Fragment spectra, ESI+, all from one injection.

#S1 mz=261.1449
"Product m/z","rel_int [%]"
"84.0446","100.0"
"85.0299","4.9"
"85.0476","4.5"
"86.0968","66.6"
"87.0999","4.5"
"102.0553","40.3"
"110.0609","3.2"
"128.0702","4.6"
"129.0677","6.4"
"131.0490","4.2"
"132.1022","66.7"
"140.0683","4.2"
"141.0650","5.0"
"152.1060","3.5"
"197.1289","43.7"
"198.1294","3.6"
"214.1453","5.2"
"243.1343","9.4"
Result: Ion C11H21N2O5+, likely [M+H]+ of C11H20N2O5; structure open. Class: Carboxylic acids and derivatives. Observed at 43 s.
Peaks:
  m/z 84.0446 C4H6NO+
  m/z 86.0968 C5H12N+
  m/z 102.0553 C4H8NO2+
  m/z 128.0702 C6H10NO2+
  m/z 131.0490 C9H7O+
  m/z 132.1022 C6H14NO2+
  m/z 141.0650 C6H9N2O2+
  m/z 197.1289 C10H17N2O2+ loss of CH2O2 + H2O
  m/z 243.1343 C11H19N2O4+ loss of H2O
Possible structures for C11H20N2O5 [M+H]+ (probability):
  0.50 Glu-Leu, CC(C)CC(NC(=O)C(N)CCC(=O)O)C(=O)O
  0.04 glutamylisoleucine, CCC(C)C(NC(=O)C(N)CCC(=O)O)C(=O)O
  0.46 something else

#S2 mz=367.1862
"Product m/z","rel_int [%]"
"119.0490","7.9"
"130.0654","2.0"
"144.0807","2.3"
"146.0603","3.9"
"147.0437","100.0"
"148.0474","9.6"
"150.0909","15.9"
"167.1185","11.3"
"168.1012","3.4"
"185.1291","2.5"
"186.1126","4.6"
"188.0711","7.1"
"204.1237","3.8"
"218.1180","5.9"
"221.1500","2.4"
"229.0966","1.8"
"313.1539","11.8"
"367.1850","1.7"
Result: Ion C18H27N2O6+, likely [M+H]+ of C18H26N2O6; structure open. Observed at 52 s.
Peaks:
  m/z 119.0490 C8H7O+
  m/z 147.0437 C9H7O2+
  m/z 150.0909 C9H12NO+
  m/z 167.1185 C9H15N2O+
  m/z 186.1126 C9H16NO3+
  m/z 188.0711 C11H10NO2+
  m/z 218.1180 C13H16NO2+
  m/z 313.1539 C18H21N2O3+ loss of 3 H2O
  m/z 367.1850 C18H27N2O6+ precursor

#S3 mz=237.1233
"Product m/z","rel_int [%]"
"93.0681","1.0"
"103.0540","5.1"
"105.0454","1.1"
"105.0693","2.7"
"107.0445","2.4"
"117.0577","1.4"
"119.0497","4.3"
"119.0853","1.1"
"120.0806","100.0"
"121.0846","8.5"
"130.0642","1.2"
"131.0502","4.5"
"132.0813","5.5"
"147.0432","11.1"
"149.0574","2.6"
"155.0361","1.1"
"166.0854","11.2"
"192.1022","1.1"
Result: Ion C12H17N2O3+, likely [M+H]+ of C12H16N2O3; structure open. Observed at 59 s.
Peaks:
  m/z 103.0540 C8H7+
  m/z 119.0497 C8H7O+
  m/z 120.0806 C8H10N+
  m/z 132.0813 C9H10N+
  m/z 147.0432 C9H7O2+ loss of C3H10N2O
  m/z 166.0854 C9H12NO2+ loss of C3H5NO
Possible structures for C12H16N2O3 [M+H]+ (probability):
  0.14 2-(ethylcarbamoylamino)-3-phenylpropanoic acid, CCNC(=O)NC(Cc1ccccc1)C(=O)O
  0.11 Ala-phe, CC(N)C(=O)NC(Cc1ccccc1)C(=O)O
  0.05 beta-Ala-Phe, NCCC(=O)NC(Cc1ccccc1)C(=O)O
  0.70 something else

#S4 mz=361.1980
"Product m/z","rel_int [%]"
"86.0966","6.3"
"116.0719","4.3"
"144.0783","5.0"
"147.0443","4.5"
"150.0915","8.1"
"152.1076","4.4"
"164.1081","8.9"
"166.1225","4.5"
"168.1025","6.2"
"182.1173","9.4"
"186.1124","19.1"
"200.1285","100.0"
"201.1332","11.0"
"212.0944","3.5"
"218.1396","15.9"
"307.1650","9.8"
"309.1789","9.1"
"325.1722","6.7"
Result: The ion is C16H29N2O7+. Observed at 95 s.
Peaks:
  m/z 86.0966 C5H12N+
  m/z 147.0443 C9H7O2+
  m/z 150.0915 C9H12NO+
  m/z 152.1076 C9H14NO+
  m/z 166.1225 C10H16NO+
  m/z 168.1025 C9H14NO2+
  m/z 182.1173 C10H16NO2+
  m/z 186.1124 C9H16NO3+
  m/z 200.1285 C10H18NO3+
  m/z 218.1396 C10H20NO4+
  m/z 307.1650 C16H23N2O4+ loss of 3 H2O

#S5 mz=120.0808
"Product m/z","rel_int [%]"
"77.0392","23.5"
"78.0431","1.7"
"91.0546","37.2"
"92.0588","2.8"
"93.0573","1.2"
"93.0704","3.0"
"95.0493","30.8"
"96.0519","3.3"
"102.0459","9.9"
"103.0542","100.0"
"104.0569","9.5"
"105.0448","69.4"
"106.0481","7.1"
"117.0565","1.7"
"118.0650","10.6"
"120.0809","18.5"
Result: The ion is C8H10N+. Observed at 31 s.
Peaks:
  m/z 77.0392 C6H5+ loss of C2H5N
  m/z 91.0546 C7H7+ loss of CH3N
  m/z 103.0542 C8H7+ loss of NH3
  m/z 120.0809 C8H10N+ precursor

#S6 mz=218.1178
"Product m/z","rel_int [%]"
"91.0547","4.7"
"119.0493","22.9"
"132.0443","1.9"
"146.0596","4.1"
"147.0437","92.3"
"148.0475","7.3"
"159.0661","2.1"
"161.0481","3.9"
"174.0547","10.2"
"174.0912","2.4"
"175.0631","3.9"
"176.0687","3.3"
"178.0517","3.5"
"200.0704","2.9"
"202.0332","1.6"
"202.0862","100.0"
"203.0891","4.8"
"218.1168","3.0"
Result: The ion is C13H16NO2+. Observed at 73 s.
Peaks:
  m/z 91.0547 C7H7+
  m/z 119.0493 C8H7O+ loss of C5H9NO
  m/z 146.0596 C9H8NO+ loss of C4H8O
  m/z 147.0437 C9H7O2+ loss of C4H9N
  m/z 174.0547 C10H8NO2+ loss of C3H8
  m/z 202.0862 C12H12NO2+ loss of CH4
  m/z 218.1168 C13H16NO2+ precursor

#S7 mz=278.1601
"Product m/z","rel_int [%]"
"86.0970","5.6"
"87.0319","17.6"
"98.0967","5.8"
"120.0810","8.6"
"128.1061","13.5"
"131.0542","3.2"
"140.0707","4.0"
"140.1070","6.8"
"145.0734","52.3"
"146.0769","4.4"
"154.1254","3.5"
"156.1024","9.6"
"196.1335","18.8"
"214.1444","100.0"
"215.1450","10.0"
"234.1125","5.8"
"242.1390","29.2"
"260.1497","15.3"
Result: Ion C12H24NO6+, likely [M+H]+ of C12H23NO6; structure open. Observed at 35 s.
Peaks:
  m/z 86.0970 C5H12N+
  m/z 98.0967 C6H12N+
  m/z 120.0810 C8H10N+
  m/z 128.1061 C7H14NO+
  m/z 140.0707 C7H10NO2+
  m/z 140.1070 C8H14NO+
  m/z 156.1024 C8H14NO2+
  m/z 196.1335 C11H18NO2+ loss of CH6O4
  m/z 214.1444 C11H20NO3+ loss of CH2O2 + H2O
  m/z 242.1390 C12H20NO4+ loss of 2 H2O
  m/z 260.1497 C12H22NO5+ loss of H2O

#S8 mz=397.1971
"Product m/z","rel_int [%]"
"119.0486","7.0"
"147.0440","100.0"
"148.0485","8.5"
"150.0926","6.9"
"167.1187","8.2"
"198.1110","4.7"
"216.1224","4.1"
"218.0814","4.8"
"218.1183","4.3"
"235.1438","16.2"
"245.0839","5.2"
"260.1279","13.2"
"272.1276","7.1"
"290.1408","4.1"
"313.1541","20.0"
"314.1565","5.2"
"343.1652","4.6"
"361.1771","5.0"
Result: Ion C19H29N2O7+, likely [M+H]+ of C19H28N2O7; structure open. Class: Cinnamic acids and derivatives. Observed at 48 s.
Peaks:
  m/z 119.0486 C8H7O+
  m/z 147.0440 C9H7O2+
  m/z 167.1187 C9H15N2O+
  m/z 216.1224 C10H18NO4+
  m/z 218.0814 C12H12NO3+
  m/z 218.1183 C13H16NO2+
  m/z 235.1438 C13H19N2O2+
  m/z 260.1279 C15H18NO3+
  m/z 272.1276 C16H18NO3+
  m/z 313.1541 C18H21N2O3+ loss of CH8O4
  m/z 343.1652 C19H23N2O4+ loss of 3 H2O
  m/z 361.1771 C19H25N2O5+ loss of 2 H2O
Possible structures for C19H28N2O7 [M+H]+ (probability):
  0.22 O=C(C=Cc1ccc(O)cc1)NCCCCNCC(=O)C(O)C(O)C(O)CO (in silico)
  0.78 something else

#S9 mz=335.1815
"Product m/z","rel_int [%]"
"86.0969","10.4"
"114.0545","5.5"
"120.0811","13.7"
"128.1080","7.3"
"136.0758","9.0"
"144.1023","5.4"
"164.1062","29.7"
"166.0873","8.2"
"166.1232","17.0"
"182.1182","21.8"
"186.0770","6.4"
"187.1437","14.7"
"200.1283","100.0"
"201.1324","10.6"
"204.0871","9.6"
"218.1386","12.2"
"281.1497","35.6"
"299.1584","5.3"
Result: Formula only (level 4): C14H26N2O7, [M+H]+. Observed at 29 s.
Peaks:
  m/z 86.0969 C5H12N+
  m/z 114.0545 C5H8NO2+
  m/z 120.0811 C8H10N+
  m/z 128.1080 C7H14NO+
  m/z 136.0758 C8H10NO+
  m/z 144.1023 C7H14NO2+
  m/z 164.1062 C10H14NO+
  m/z 166.1232 C10H16NO+
  m/z 182.1182 C10H16NO2+
  m/z 186.0770 C8H12NO4+
  m/z 187.1437 C9H19N2O2+
  m/z 200.1283 C10H18NO3+
  m/z 204.0871 C8H14NO5+
  m/z 218.1386 C10H20NO4+
  m/z 281.1497 C14H21N2O4+ loss of 3 H2O

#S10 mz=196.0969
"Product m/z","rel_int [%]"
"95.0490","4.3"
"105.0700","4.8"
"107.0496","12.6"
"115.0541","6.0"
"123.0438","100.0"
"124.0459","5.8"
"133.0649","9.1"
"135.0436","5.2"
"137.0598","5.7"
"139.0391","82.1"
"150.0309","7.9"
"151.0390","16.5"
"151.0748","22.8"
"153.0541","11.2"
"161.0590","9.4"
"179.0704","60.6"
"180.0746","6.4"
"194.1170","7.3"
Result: The ion is C10H14NO3+. Observed at 39 s.
Peaks:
  m/z 95.0490 C6H7O+
  m/z 105.0700 C8H9+ loss of C2H5NO3
  m/z 107.0496 C7H7O+ loss of C3H7NO2
  m/z 115.0541 C9H7+ loss of CH7NO3
  m/z 123.0438 C7H7O2+ loss of C3H7NO
  m/z 133.0649 C9H9O+ loss of CH5NO2
  m/z 135.0436 C8H7O2+ loss of C2H7NO
  m/z 137.0598 C8H9O2+ loss of C2H5NO
  m/z 139.0391 C7H7O3+ loss of C3H7N
  m/z 151.0390 C8H7O3+ loss of C2H7N
  m/z 151.0748 C9H11O2+ loss of CH3NO
  m/z 153.0541 C8H9O3+ loss of C2H5N
  m/z 161.0590 C10H9O2+ loss of H2O + NH3
  m/z 179.0704 C10H11O3+ loss of NH3

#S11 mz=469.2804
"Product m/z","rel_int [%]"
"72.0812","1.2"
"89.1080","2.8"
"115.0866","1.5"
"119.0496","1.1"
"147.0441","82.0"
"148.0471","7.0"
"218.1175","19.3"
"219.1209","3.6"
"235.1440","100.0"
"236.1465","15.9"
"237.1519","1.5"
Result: The ion is C26H37N4O4+. Class: Cinnamic acids and derivatives. Observed at 70 s.
Peaks:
  m/z 147.0441 C9H7O2+
  m/z 218.1175 C13H16NO2+
  m/z 235.1440 C13H19N2O2+

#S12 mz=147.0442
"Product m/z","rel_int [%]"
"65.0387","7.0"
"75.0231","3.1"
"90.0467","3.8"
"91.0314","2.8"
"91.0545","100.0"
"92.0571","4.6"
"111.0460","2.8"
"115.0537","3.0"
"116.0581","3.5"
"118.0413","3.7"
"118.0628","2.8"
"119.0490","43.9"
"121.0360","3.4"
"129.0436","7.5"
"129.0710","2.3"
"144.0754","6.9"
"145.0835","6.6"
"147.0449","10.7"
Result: The ion is C9H7O2+. Observed at 77 s.
Peaks:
  m/z 65.0387 C5H5+ loss of C4H2O2
  m/z 91.0545 C7H7+ loss of C2O2
  m/z 119.0490 C8H7O+ loss of CO
  m/z 147.0449 C9H7O2+ precursor

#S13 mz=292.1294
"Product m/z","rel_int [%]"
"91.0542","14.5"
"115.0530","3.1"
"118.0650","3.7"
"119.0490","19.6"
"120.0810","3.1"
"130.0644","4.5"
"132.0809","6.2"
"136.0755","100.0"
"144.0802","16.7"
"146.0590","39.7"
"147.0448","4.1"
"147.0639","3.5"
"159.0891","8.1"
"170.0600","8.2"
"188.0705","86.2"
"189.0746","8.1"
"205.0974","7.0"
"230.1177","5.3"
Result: The ion is C14H18N3O4+. Class: Carboxylic acids and derivatives. Observed at 88 s.
Peaks:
  m/z 91.0542 C7H7+
  m/z 119.0490 C8H7O+
  m/z 130.0644 C9H8N+
  m/z 132.0809 C9H10N+
  m/z 136.0755 C8H10NO+
  m/z 144.0802 C10H10N+
  m/z 147.0448 C9H7O2+
  m/z 170.0600 C11H8NO+
  m/z 188.0705 C11H10NO2+
  m/z 205.0974 C11H13N2O2+ loss of C3H5NO2
Possible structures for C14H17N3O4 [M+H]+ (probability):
  0.30 NC(CO)C(=O)NC(Cc1c[nH]c2ccccc12)C(=O)O
  0.03 Trp-Ser, NC(Cc1c[nH]c2ccccc12)C(=O)NC(CO)C(=O)O
  0.67 something else

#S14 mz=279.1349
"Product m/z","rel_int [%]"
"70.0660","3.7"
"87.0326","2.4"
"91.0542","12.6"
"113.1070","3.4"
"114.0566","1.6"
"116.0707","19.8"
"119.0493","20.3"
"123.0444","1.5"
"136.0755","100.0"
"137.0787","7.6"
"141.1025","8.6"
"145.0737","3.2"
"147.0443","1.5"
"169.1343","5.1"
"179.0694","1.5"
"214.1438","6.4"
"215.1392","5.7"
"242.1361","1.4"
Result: C14H18N2O4, [M+H]+: tyrosyl-proline or an isomer (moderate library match). C(=O)(C(N)Cc1ccc(O)cc1)N1CCCC1C(=O)O. Observed at 42 s.
Peaks:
  m/z 70.0660 C4H8N+
  m/z 91.0542 C7H7+
  m/z 116.0707 C5H10NO2+
  m/z 119.0493 C8H7O+
  m/z 136.0755 C8H10NO+
  m/z 147.0443 C9H7O2+

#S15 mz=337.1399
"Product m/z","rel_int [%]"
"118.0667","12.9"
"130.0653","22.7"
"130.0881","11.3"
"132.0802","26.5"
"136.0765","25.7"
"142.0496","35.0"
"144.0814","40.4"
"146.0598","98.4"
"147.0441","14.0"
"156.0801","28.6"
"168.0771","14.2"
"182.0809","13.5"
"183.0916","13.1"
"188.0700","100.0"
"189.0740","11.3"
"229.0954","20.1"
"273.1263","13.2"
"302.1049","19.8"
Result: Ion C16H21N2O6+, likely [M+H]+ of C16H20N2O6; structure open. Observed at 69 s.
Peaks:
  m/z 130.0653 C9H8N+
  m/z 132.0802 C9H10N+
  m/z 136.0765 C8H10NO+
  m/z 142.0496 C6H8NO3+
  m/z 144.0814 C10H10N+
  m/z 146.0598 C9H8NO+
  m/z 147.0441 C9H7O2+
  m/z 156.0801 C11H10N+
  m/z 182.0809 C9H12NO3+
  m/z 183.0916 C12H11N2+
  m/z 188.0700 C11H10NO2+
  m/z 229.0954 C10H15NO5+•
Possible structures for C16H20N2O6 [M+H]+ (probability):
  0.11 NC(Cc1cn(C2OCC(O)C(O)C2O)c2ccccc12)C(=O)O
  0.09 NC(Cc1cn(C2OC(CO)C(O)C2O)c2ccccc12)C(=O)O (in silico)
  0.08 O=C(O)C1Cc2c([nH]c3ccccc23)C(C(O)C(O)C(O)CO)N1
  0.07 NC(Cc1c(C2OCC(O)C(O)C2O)[nH]c2ccccc12)C(=O)O
  0.65 something else

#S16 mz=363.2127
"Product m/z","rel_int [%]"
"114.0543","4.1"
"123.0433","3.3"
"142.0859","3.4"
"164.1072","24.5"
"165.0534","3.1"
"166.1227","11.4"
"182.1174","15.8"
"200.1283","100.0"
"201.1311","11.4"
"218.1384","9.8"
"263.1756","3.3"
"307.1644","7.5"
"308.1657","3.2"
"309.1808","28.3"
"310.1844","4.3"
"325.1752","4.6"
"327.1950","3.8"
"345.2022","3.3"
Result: Tentative composition C16H31N2O7+. Observed at 64 s.
Peaks:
  m/z 114.0543 C5H8NO2+
  m/z 164.1072 C10H14NO+
  m/z 166.1227 C10H16NO+
  m/z 182.1174 C10H16NO2+
  m/z 200.1283 C10H18NO3+
  m/z 218.1384 C10H20NO4+
  m/z 309.1808 C16H25N2O4+ loss of 3 H2O
Possible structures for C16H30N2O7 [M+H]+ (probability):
  0.17 CC(C)C(NC(=O)C(NCC1(O)OCCC(O)C1O)C(C)C)C(=O)O (in silico)
  0.83 something else

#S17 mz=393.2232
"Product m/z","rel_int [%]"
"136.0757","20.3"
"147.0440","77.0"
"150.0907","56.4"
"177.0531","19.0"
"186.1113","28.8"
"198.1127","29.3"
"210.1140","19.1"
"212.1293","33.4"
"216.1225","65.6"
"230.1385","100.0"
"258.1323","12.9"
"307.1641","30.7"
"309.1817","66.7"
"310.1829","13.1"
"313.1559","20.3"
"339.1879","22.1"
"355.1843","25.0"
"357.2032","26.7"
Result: Ion C17H33N2O8+, likely [M+H]+ of C17H32N2O8; structure open. Class: Carboxylic acids and derivatives. Observed at 85 s.
Peaks:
  m/z 136.0757 C8H10NO+
  m/z 147.0440 C9H7O2+
  m/z 150.0907 C9H12NO+
  m/z 198.1127 C10H16NO3+
  m/z 216.1225 C10H18NO4+
  m/z 230.1385 C11H20NO4+
  m/z 309.1817 C16H25N2O4+ loss of CH8O4
  m/z 357.2032 C17H29N2O6+ loss of 2 H2O

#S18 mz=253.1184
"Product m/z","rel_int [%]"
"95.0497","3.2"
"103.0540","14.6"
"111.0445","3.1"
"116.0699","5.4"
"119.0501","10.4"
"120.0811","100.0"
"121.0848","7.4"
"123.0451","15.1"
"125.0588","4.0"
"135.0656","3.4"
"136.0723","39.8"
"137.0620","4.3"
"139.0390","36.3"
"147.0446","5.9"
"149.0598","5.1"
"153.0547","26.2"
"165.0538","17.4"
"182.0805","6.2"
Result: Ion C12H17N2O4+, likely [M+H]+ of C12H16N2O4; structure open. Observed at 27 s.
Peaks:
  m/z 103.0540 C8H7+
  m/z 116.0699 C5H10NO2+
  m/z 119.0501 C8H7O+
  m/z 120.0811 C8H10N+
  m/z 125.0588 C7H9O2+
  m/z 139.0390 C7H7O3+
  m/z 147.0446 C9H7O2+
  m/z 149.0598 C9H9O2+
  m/z 153.0547 C8H9O3+
  m/z 165.0538 C9H9O3+ loss of C3H8N2O
  m/z 182.0805 C9H12NO3+ loss of C3H5NO
Possible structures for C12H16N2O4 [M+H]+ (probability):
  0.45 H-Phe-Ser-OH, NC(Cc1ccccc1)C(=O)NC(CO)C(=O)O
  0.55 something else

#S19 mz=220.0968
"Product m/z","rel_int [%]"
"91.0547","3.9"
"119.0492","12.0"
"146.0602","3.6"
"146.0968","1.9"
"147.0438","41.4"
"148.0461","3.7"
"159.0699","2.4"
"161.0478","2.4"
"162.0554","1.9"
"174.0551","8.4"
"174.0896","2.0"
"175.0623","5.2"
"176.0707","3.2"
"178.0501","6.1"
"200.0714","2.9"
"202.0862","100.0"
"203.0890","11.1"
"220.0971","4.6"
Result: The ion is C12H14NO3+. Observed at 75 s.
Peaks:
  m/z 119.0492 C8H7O+
  m/z 147.0438 C9H7O2+ loss of C3H7NO
  m/z 174.0551 C10H8NO2+ loss of C2H6O
  m/z 178.0501 C9H8NO3+ loss of C3H6
  m/z 202.0862 C12H12NO2+ loss of H2O
  m/z 220.0971 C12H14NO3+ precursor

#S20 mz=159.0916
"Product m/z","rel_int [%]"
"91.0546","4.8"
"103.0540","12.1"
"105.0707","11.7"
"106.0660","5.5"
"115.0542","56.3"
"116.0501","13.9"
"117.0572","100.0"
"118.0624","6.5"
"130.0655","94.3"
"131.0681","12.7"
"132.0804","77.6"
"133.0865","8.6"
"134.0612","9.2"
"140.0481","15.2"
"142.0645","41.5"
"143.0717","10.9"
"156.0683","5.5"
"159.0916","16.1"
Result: Ion C10H11N2+, likely [M+H]+ of C10H10N2; structure open. Class: Indoles and derivatives. Observed at 56 s.
Peaks:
  m/z 91.0546 C7H7+ loss of C3H4N2
  m/z 103.0540 C8H7+ loss of C2H4N2
  m/z 105.0707 C8H9+ loss of C2H2N2
  m/z 106.0660 C7H8N+ loss of C3H3N
  m/z 115.0542 C9H7+ loss of CH4N2
  m/z 116.0501 C8H6N+ loss of C2H5N
  m/z 117.0572 C8H7N+•
  m/z 130.0655 C9H8N+ loss of CH3N
  m/z 132.0804 C9H10N+ loss of HCN
  m/z 142.0645 C10H8N+ loss of NH3
  m/z 159.0916 C10H11N2+ precursor
Possible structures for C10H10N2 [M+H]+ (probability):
  0.39 1,2,3,4-tetrahydropyrrolo[2,3-b]indole, c1ccc2c3c([nH]c2c1)NCC3
  0.10 3-(aziridin-2-yl)-1H-indole, c1ccc2c(C3CN3)c[nH]c2c1
  0.06 2-(1H-indol-3-yl)ethanimine, N=CCc1c[nH]c2ccccc12
  0.45 something else

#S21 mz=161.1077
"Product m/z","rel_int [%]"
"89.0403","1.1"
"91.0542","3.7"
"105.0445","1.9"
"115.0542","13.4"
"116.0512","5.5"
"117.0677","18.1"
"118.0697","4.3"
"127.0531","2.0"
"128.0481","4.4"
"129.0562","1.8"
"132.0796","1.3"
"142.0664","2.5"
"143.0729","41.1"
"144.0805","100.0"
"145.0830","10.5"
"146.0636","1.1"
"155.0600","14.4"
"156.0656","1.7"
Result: The ion is C10H13N2+. Class: Indoles and derivatives. Possibly formed in the source. Observed at 74 s.
Peaks:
  m/z 115.0542 C9H7+ loss of CH6N2
  m/z 143.0729 C10H9N+•
  m/z 144.0805 C10H10N+ loss of NH3

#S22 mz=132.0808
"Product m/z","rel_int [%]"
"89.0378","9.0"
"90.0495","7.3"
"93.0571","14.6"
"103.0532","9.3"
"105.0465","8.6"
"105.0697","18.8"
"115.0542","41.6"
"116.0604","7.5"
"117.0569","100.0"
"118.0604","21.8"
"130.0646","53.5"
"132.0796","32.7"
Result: The ion is C9H10N+. Possibly formed in the source. Observed at 94 s.
Peaks:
  m/z 89.0378 C7H5+ loss of C2H5N
  m/z 93.0571 C6H7N+•
  m/z 105.0697 C8H9+ loss of HCN
  m/z 115.0542 C9H7+ loss of NH3
  m/z 117.0569 C8H7N+•
  m/z 132.0796 C9H10N+ precursor

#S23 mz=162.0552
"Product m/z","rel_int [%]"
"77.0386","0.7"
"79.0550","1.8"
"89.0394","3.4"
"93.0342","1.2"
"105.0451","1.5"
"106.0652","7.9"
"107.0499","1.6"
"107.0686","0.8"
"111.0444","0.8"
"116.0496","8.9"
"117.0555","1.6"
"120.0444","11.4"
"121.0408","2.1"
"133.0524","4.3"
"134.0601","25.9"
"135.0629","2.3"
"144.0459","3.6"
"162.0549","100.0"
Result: Ion C9H8NO2+, likely [M+H]+ of C9H7NO2; structure open. Observed at 49 s.
Peaks:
  m/z 79.0550 C6H7+ loss of C3HNO2
  m/z 89.0394 C7H5+ loss of C2H3NO2
  m/z 93.0342 C6H5O+ loss of C3H3NO
  m/z 106.0652 C7H8N+ loss of C2O2
  m/z 107.0499 C7H7O+ loss of C2HNO
  m/z 116.0496 C8H6N+ loss of CH2O2
  m/z 120.0444 C7H6NO+ loss of C2H2O
  m/z 133.0524 C8H7NO+•
  m/z 134.0601 C8H8NO+ loss of CO
  m/z 162.0549 C9H8NO2+ precursor

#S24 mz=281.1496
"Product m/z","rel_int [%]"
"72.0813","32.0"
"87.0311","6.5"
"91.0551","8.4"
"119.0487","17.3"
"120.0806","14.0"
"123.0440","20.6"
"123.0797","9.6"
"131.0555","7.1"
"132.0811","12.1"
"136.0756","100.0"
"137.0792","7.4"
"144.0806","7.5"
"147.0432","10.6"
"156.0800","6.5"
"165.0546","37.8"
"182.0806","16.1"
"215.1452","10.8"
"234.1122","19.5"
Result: Ion C14H21N2O4+, likely [M+H]+ of C14H20N2O4; structure open. Class: Carboxylic acids and derivatives. Observed at 38 s.
Peaks:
  m/z 72.0813 C4H10N+
  m/z 91.0551 C7H7+
  m/z 119.0487 C8H7O+
  m/z 120.0806 C8H10N+
  m/z 123.0440 C7H7O2+
  m/z 123.0797 C8H11O+
  m/z 132.0811 C9H10N+
  m/z 136.0756 C8H10NO+
  m/z 144.0806 C10H10N+
  m/z 147.0432 C9H7O2+
  m/z 156.0800 C11H10N+
  m/z 165.0546 C9H9O3+
  m/z 182.0806 C9H12NO3+ loss of C5H9NO
  m/z 234.1122 C13H16NO3+ loss of CH5NO
Possible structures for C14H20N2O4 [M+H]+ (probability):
  0.11 CCCC(N)C(=O)NC(Cc1ccc(O)cc1)C(=O)O
  0.05 Tyrosyl-Valine, CC(C)C(NC(=O)C(N)Cc1ccc(O)cc1)C(=O)O
  0.03 CCC(CN)C(=O)NC(Cc1ccc(O)cc1)C(=O)O
  0.81 something else

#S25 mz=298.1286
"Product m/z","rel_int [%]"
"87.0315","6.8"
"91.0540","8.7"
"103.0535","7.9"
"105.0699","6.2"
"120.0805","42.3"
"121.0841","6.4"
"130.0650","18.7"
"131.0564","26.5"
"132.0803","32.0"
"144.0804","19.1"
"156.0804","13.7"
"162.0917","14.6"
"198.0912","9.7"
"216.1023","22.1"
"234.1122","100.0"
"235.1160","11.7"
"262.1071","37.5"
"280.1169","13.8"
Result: Ion C14H20NO6+, likely [M+H]+ of C14H19NO6; structure open. Class: Carboxylic acids and derivatives. Observed at 36 s.
Peaks:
  m/z 91.0540 C7H7+
  m/z 103.0535 C8H7+
  m/z 105.0699 C8H9+
  m/z 120.0805 C8H10N+
  m/z 130.0650 C9H8N+
  m/z 132.0803 C9H10N+
  m/z 144.0804 C10H10N+
  m/z 156.0804 C11H10N+
  m/z 162.0917 C10H12NO+
  m/z 198.0912 C13H12NO+
  m/z 216.1023 C13H14NO2+ loss of CH6O4
  m/z 234.1122 C13H16NO3+ loss of CH2O2 + H2O
  m/z 262.1071 C14H16NO4+ loss of 2 H2O
Possible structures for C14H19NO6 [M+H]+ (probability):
  0.28 O=C(O)C(Cc1ccccc1)NCC1(O)OCC(O)C1O
  0.05 O=CC(NC(Cc1ccccc1)C(=O)O)C(O)C(O)CO (in silico)
  0.03 O=C(O)C(Cc1ccccc1)N=CC(O)C(O)C(O)CO (in silico)
  0.64 something else

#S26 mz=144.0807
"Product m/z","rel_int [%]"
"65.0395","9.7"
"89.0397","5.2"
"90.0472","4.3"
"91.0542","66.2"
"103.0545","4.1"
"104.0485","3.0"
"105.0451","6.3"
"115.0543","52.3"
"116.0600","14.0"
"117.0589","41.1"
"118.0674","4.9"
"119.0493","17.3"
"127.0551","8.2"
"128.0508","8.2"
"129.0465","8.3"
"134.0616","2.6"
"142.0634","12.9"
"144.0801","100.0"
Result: The ion is C10H10N+. Another ion of the same compound would help confirm this. May be an in-source fragment of S21. Observed at 73 s.
Peaks:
  m/z 65.0395 C5H5+ loss of C5H5N
  m/z 91.0542 C7H7+ loss of C3H3N
  m/z 103.0545 C8H7+ loss of C2H3N
  m/z 104.0485 C7H6N+ loss of C3H4
  m/z 115.0543 C9H7+ loss of CH3N
  m/z 127.0551 C10H7+ loss of NH3
  m/z 144.0801 C10H10N+ precursor

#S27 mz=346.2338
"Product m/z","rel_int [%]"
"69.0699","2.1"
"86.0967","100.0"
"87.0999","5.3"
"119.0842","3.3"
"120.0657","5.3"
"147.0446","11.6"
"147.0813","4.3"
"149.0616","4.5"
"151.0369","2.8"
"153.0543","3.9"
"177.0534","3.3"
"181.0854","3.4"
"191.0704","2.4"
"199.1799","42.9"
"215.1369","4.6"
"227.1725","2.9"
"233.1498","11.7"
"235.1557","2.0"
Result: Ion C16H32N3O5+, likely [M+H]+ of C16H31N3O5; structure open. Class: Polypeptides. Observed at 91 s.
Peaks:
  m/z 86.0967 C5H12N+
  m/z 120.0657 C4H10NO3+
  m/z 147.0446 C9H7O2+
  m/z 147.0813 C10H11O+
  m/z 199.1799 C11H23N2O+
  m/z 233.1498 C10H21N2O4+

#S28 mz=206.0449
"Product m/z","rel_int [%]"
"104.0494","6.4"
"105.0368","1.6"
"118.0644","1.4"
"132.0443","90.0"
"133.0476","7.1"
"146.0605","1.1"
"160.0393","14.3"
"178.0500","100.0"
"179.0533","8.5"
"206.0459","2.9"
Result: [M+H]+, C10H7NO4, O=C(O)c1cc(=O)c2cccc(O)c2[nH]1, xanthurenic acid [level 2]. Observed at 67 s.
Peaks:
  m/z 104.0494 C7H6N+
  m/z 132.0443 C8H6NO+ loss of C2H2O3
  m/z 160.0393 C9H6NO2+ loss of CH2O2
  m/z 178.0500 C9H8NO3+ loss of CO
  m/z 206.0459 C10H8NO4+ precursor

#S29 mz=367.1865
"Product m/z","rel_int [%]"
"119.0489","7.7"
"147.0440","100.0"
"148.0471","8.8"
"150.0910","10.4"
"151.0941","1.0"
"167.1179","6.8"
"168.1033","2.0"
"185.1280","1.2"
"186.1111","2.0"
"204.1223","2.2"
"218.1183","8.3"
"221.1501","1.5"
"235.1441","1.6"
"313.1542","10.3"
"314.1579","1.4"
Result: Ion C18H27N2O6+, likely [M+H]+ of C18H26N2O6; structure open. Observed at 89 s.
Peaks:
  m/z 119.0489 C8H7O+
  m/z 147.0440 C9H7O2+
  m/z 150.0910 C9H12NO+
  m/z 167.1179 C9H15N2O+
  m/z 218.1183 C13H16NO2+
  m/z 313.1542 C18H21N2O3+ loss of 3 H2O

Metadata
Source given for the study: food metagenome
Mass spectrometer: maXis
Preparation in this study: Standard ethanol extraction; C18 reversed-phase UHPLC; Bruker maXis Impact QTOF, positive polarity data-dependent LC-MS/MS.
Method: dilution 1x
Extract: ethanol
Study: GFOP - Food - Plate16 fruit/veg
MassIVE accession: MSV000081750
